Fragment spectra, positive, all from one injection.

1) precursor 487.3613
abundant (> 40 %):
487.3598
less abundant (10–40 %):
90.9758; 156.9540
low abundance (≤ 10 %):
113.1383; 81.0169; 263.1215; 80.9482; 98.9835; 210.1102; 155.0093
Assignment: Unassigned. Retention time: 18.8 min.

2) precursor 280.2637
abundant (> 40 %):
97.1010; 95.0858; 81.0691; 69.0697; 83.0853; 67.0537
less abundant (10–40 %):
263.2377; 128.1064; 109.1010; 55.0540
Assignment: Ion formula C18H34NO+; adduct and structure open. Confidence 1.00. Retention time: 18.5 min.
Assigned peaks: 263.2377 C18H31O+ loss of NH3; 128.1064 C7H14NO+ loss of C11H20; 109.1010 C8H13+ loss of C10H21NO; 97.1010 C7H13+ loss of C11H21NO; 95.0858 C7H11+ loss of C11H23NO; 83.0853 C6H11+ loss of C12H23NO; 81.0691 C6H9+ loss of C12H25NO; 69.0697 C5H9+; 67.0537 C5H7+; 55.0540 C4H7+

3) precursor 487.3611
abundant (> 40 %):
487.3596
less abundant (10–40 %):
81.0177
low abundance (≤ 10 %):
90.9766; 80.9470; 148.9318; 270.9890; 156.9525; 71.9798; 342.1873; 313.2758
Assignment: No confident match or formula. Retention time: 18.8 min.

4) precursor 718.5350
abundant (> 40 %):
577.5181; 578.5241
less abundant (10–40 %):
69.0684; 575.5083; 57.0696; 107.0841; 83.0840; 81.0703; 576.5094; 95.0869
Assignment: phosphatidylethanolamine; PE 34:1; C39H76NO8P; [M+H]+. Retention time: 18.9 min.
Assigned peaks: 577.5181 C37H69O4+ loss of C2H8NO4P; 576.5094 C33H71NO4P+ loss of C6H6O4; 81.0703 C6H9+; 57.0696 C4H9+

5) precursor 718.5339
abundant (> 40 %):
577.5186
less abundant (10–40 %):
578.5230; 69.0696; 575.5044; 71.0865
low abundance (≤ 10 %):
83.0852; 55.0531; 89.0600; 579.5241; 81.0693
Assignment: phosphatidylethanolamine; PE 34:1; C39H76NO8P; [M+H]+. Sum composition; the individual chains are not resolved. Retention time: 19.2 min.
Assigned peaks: 577.5186 C37H69O4+ loss of C2H8NO4P; 575.5044 C37H67O4+ loss of C2H10NO4P; 83.0852 C6H11+; 81.0693 C6H9+; 71.0865 C5H11+; 69.0696 C5H9+

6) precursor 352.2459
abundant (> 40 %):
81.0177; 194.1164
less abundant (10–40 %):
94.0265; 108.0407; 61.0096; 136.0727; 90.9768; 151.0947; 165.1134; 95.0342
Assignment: No annotation. Retention time: 18.5 min.

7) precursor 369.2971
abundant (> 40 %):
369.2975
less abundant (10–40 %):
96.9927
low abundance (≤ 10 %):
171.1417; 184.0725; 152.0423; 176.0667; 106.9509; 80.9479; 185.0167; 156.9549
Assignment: Unknown. Retention time: 19.2 min.

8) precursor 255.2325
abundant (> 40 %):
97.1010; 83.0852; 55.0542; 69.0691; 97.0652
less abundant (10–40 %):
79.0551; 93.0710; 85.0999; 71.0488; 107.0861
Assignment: Ion formula C16H31O2+; adduct and structure open. Likely class: Fatty Acyls. Confidence 1.00. Retention time: 18.8 min.
Assigned peaks: 107.0861 C8H11+ loss of C8H20O2; 97.1010 C7H13+ loss of C9H18O2; 97.0652 C6H9O+ loss of C10H22O; 93.0710 C7H9+ loss of C9H22O2; 83.0852 C6H11+ loss of C10H20O2; 79.0551 C6H7+ loss of C10H24O2; 71.0488 C4H7O+ loss of C12H24O; 69.0691 C5H9+ loss of C11H22O2; 55.0542 C4H7+

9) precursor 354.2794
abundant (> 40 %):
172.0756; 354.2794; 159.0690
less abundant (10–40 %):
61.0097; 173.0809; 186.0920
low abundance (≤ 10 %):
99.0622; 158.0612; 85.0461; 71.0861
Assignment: Likely formula C24H35NO ([M+H]+, ion C24H36NO+). Likely class: Quinolines and derivatives. Confidence 0.94. Retention time: 18.8 min.
Chance of each structure for C24H35NO [M+H]+: 0.14 CCCCCCCCC=CCCCCCc1cc(=O)c2ccccc2[nH]1 (in silico); 0.86 none of these
Assigned peaks: 354.2794 C24H36NO+ precursor; 186.0920 C12H12NO+ loss of C12H24; 172.0756 C11H10NO+ loss of C13H26; 159.0690 C10H9NO+•; 71.0861 C5H11+

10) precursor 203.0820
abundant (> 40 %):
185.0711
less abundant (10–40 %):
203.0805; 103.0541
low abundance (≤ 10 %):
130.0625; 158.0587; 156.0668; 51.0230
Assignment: Likely formula C11H10N2O2 ([M+H]+, ion C11H11N2O2+). Confidence 0.96. Retention time: 18.9 min.
Chance of each structure for C11H10N2O2 [M+H]+: 0.11 Vasicinone, O=c1c2ccccc2nc2n1CCC2O; 0.89 none of these
Assigned peaks: 203.0805 C11H11N2O2+ precursor; 185.0711 C11H9N2O+ loss of H2O; 103.0541 C8H7+ loss of C3H4N2O2; 51.0230 C4H3+ loss of C7H8N2O2

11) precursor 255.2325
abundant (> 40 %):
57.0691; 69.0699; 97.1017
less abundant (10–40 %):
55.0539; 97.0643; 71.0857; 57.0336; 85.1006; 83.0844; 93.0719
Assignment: Ion formula C16H31O2+; adduct and structure open. Likely class: Fatty Acyls. Confidence 1.00. Retention time: 18.8 min.
Assigned peaks: 97.1017 C7H13+ loss of C9H18O2; 97.0643 C6H9O+ loss of C10H22O; 85.1006 C6H13+ loss of C10H18O2; 71.0857 C5H11+ loss of C11H20O2; 69.0699 C5H9+ loss of C11H22O2; 57.0691 C4H9+ loss of C12H22O2; 57.0336 C3H5O+ loss of C13H26O; 55.0539 C4H7+

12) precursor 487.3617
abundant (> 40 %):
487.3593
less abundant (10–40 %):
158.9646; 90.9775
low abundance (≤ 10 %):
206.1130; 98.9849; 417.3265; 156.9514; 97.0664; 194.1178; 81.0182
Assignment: Unknown. Retention time: 18.8 min.

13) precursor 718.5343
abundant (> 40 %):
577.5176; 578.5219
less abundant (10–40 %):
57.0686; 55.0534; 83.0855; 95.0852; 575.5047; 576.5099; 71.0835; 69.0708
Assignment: PE 34:1, C39H76NO8P, [M+H]+; phosphatidylethanolamine by its class-specific fragments. Retention time: 19.0 min.
Assigned peaks: 577.5176 C37H69O4+ loss of C2H8NO4P; 576.5099 C33H71NO4P+ loss of C6H6O4; 575.5047 C37H67O4+ loss of C2H10NO4P; 95.0852 C7H11+; 83.0855 C6H11+; 69.0708 C5H9+; 55.0534 C4H7+

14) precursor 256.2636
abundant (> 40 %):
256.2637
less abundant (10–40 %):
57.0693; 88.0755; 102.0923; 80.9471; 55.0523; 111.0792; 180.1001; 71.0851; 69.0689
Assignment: Likely formula C16H33NO ([M+H]+, ion C16H34NO+). Confidence 0.95. Retention time: 19.4 min.
Chance of each structure: 0.16 Lauryldiethanolamine, CCCCCCCCCCCCN(CCO)CCO as [M+H-H2O]+; 0.07 4-Dodecylmorpholine, CCCCCCCCCCCCN1CCOCC1 as [M+H]+; 0.77 none of these
Assigned peaks: 256.2637 C16H34NO+ precursor; 102.0923 C5H12NO+ loss of C11H22; 88.0755 C4H10NO+ loss of C12H24; 71.0851 C5H11+ loss of C11H23NO; 57.0693 C4H9+ loss of C12H25NO

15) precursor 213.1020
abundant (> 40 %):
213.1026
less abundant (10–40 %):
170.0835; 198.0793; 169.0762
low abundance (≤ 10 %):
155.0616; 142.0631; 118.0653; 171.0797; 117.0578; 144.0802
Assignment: Level 3: C13H12N2O | [M+H]+ | Harmine or isomer | COc1ccc2c(c1)[nH]c1c(C)nccc12. Compound class: Alkaloids and derivatives > Harmala alkaloids. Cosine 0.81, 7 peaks. Retention time: 18.5 min.
Assigned peaks: 213.1026 C13H13N2O+ precursor; 198.0793 C12H10N2O+•; 170.0835 C11H10N2+•; 169.0762 C11H9N2+ loss of C2H4O; 144.0802 C10H10N+ loss of C3H3NO; 118.0653 C8H8N+ loss of C5H5NO

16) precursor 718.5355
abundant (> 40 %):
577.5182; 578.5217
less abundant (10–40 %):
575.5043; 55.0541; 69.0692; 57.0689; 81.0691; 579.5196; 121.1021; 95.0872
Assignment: Fragments are those of a phosphatidylethanolamine. Mass fits PE 34:1, C39H76NO8P, as [M+H]+. Retention time: 18.9 min.
Assigned peaks: 577.5182 C37H69O4+ loss of C2H8NO4P; 575.5043 C37H67O4+ loss of C2H10NO4P; 121.1021 C9H13+; 81.0691 C6H9+; 69.0692 C5H9+; 55.0541 C4H7+

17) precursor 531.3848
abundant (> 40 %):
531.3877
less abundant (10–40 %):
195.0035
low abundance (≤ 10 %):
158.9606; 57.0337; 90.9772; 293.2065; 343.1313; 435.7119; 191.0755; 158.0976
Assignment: Unassigned. Retention time: 18.6 min.

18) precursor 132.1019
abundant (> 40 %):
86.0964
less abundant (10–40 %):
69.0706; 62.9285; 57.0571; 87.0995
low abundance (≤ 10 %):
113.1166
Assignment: Likely formula C6H13NO2 ([M+H]+, ion C6H14NO2+). Likely class: Carboxylic acids and derivatives. Confidence 0.96. Retention time: 18.7 min.
Chance of each structure for C6H13NO2 [M+H]+: 0.19 Leucine, CC(C)CC(N)C(=O)O; 0.13 Isoleucine, CCC(C)C(N)C(=O)O; 0.68 none of these
Assigned peaks: 86.0964 C5H12N+ loss of CH2O2; 69.0706 C5H9+ loss of CH5NO2

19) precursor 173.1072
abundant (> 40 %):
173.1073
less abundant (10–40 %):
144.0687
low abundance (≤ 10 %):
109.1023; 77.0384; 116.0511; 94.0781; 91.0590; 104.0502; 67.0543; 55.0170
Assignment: Ion formula C11H13N2+; adduct and structure open. Confidence 0.96. Retention time: 18.6 min.
Assigned peaks: 173.1073 C11H13N2+ precursor; 144.0687 C9H8N2+•; 104.0502 C7H6N+ loss of C4H7N; 77.0384 C6H5+ loss of C5H8N2; 67.0543 C5H7+ loss of C6H6N2

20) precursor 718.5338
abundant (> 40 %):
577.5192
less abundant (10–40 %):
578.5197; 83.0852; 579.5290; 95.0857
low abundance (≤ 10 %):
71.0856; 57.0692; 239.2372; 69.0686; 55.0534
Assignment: [M+H]+ of PE 34:1, C39H76NO8P (rule-based lipid annotation). Retention time: 19.4 min.
Assigned peaks: 577.5192 C37H69O4+ loss of C2H8NO4P; 239.2372 C16H31O+; 95.0857 C7H11+; 83.0852 C6H11+; 71.0856 C5H11+; 57.0692 C4H9+; 55.0534 C4H7+

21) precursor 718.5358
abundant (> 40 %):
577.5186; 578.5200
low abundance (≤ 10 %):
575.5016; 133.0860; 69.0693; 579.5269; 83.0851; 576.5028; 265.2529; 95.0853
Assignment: Level 3: PE 34:1 | C39H76NO8P | [M+H]+. Retention time: 19.2 min.
Assigned peaks: 577.5186 C37H69O4+ loss of C2H8NO4P; 575.5016 C37H67O4+ loss of C2H10NO4P; 265.2529 C18H33O+; 95.0853 C7H11+; 83.0851 C6H11+; 69.0693 C5H9+

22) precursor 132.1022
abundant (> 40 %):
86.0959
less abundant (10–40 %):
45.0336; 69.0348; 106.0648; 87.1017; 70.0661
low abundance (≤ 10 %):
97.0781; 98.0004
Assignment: Likely formula C6H13NO2 ([M+H]+, ion C6H14NO2+). Confidence 0.90. Retention time: 19.3 min.
Assigned peaks: 86.0959 C5H12N+ loss of CH2O2; 70.0661 C4H8N+ loss of C2H6O2; 45.0336 C2H5O+ loss of C4H9NO

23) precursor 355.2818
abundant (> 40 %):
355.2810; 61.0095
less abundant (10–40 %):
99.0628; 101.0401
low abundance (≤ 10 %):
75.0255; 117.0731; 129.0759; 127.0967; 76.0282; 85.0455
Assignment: No confident match or formula. Retention time: 18.6 min.

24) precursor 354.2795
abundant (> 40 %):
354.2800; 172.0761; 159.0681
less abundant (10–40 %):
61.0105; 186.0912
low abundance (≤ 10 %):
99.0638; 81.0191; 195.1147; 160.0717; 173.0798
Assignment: Likely formula C24H35NO ([M+H]+, ion C24H36NO+). Likely class: Quinolines and derivatives. Confidence 0.95. Retention time: 18.8 min.
Chance of each structure for C24H35NO [M+H]+: 0.14 CCCCCCCCC=CCCCCCc1cc(=O)c2ccccc2[nH]1 (in silico); 0.86 none of these
Assigned peaks: 354.2800 C24H36NO+ precursor; 186.0912 C12H12NO+ loss of C12H24; 172.0761 C11H10NO+ loss of C13H26; 159.0681 C10H9NO+•

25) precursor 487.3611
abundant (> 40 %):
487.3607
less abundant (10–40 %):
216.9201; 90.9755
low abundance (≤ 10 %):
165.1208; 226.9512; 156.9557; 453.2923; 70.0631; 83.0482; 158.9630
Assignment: Not annotated. Retention time: 18.7 min.

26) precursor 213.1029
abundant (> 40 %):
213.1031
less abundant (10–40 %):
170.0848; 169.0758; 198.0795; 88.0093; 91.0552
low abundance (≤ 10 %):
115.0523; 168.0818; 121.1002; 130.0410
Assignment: Likely formula C13H12N2O ([M+H]+, ion C13H13N2O+). Confidence 0.91. Retention time: 19.5 min.
Chance of each structure for C13H12N2O [M+H]+: 0.34 Harmine, COc1ccc2c(c1)[nH]c1c(C)nccc12; 0.09 6-Methoxyharman, COc1ccc2[nH]c3c(C)nccc3c2c1; 0.57 none of these
Assigned peaks: 213.1031 C13H13N2O+ precursor; 198.0795 C12H10N2O+•; 170.0848 C11H10N2+•; 169.0758 C11H9N2+ loss of C2H4O; 168.0818 C12H10N+ loss of CH3NO; 130.0410 C9H6O+•; 91.0552 C7H7+ loss of C6H6N2O

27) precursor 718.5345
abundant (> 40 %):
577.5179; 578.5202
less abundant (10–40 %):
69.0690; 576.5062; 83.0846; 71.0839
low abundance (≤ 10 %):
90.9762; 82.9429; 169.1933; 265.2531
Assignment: [M+H]+ of PE 34:1, C39H76NO8P (rule-based lipid annotation). Retention time: 18.7 min.
Assigned peaks: 577.5179 C37H69O4+ loss of C2H8NO4P; 265.2531 C18H33O+; 69.0690 C5H9+

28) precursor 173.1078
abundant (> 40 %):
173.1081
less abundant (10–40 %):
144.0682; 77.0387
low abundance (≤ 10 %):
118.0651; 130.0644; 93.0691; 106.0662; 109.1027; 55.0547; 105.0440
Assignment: Ion formula C11H13N2+; adduct and structure open. Confidence 0.91. Retention time: 19.4 min.
Assigned peaks: 173.1081 C11H13N2+ precursor; 144.0682 C9H8N2+•; 130.0644 C9H8N+ loss of C2H5N; 118.0651 C8H8N+ loss of C3H5N; 106.0662 C7H8N+ loss of C4H5N; 105.0440 C6H5N2+ loss of C5H8; 93.0691 C7H9+ loss of C4H4N2; 77.0387 C6H5+ loss of C5H8N2; 55.0547 C4H7+ loss of C7H6N2

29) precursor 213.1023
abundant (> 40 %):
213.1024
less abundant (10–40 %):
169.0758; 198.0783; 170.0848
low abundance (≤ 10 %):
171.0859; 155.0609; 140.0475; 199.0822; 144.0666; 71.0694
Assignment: Formula C13H12N2O, ion [M+H]+. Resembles Harmine (COc1ccc2c(c1)[nH]c1c(C)nccc12) but not peak for peak; possibly an isomer. Class: Alkaloids and derivatives / Harmala alkaloids. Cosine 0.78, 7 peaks. Retention time: 19.4 min.
Assigned peaks: 213.1024 C13H13N2O+ precursor; 198.0783 C12H10N2O+•; 170.0848 C11H10N2+•; 169.0758 C11H9N2+ loss of C2H4O; 155.0609 C10H7N2+ loss of C3H6O

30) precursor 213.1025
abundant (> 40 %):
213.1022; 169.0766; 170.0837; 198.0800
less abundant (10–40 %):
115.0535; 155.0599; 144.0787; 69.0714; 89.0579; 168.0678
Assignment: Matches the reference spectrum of Harmine. Formula C13H12N2O, ion [M+H]+, structure COc1ccc2c(c1)[nH]c1c(C)nccc12. Regioisomers cannot be ruled out by MS2. Belongs to Harmala alkaloids. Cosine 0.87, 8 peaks. Retention time: 18.8 min.
Assigned peaks: 213.1022 C13H13N2O+ precursor; 170.0837 C11H10N2+•; 169.0766 C11H9N2+ loss of C2H4O; 168.0678 C11H8N2+•; 155.0599 C10H7N2+ loss of C3H6O; 115.0535 C9H7+ loss of C4H6N2O

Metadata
Sample origin: Pseudomonas aeruginosa
Acquired on: timsTOF Pro
Medium: LB medium
Material: bacterial cell pellet
Time: grown to OD600 about 2
Strain: isolate Psae1439
Extract: methanol
Method: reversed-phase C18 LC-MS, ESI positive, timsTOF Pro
Study: Pseudomonas aeruginosa clinical isolates
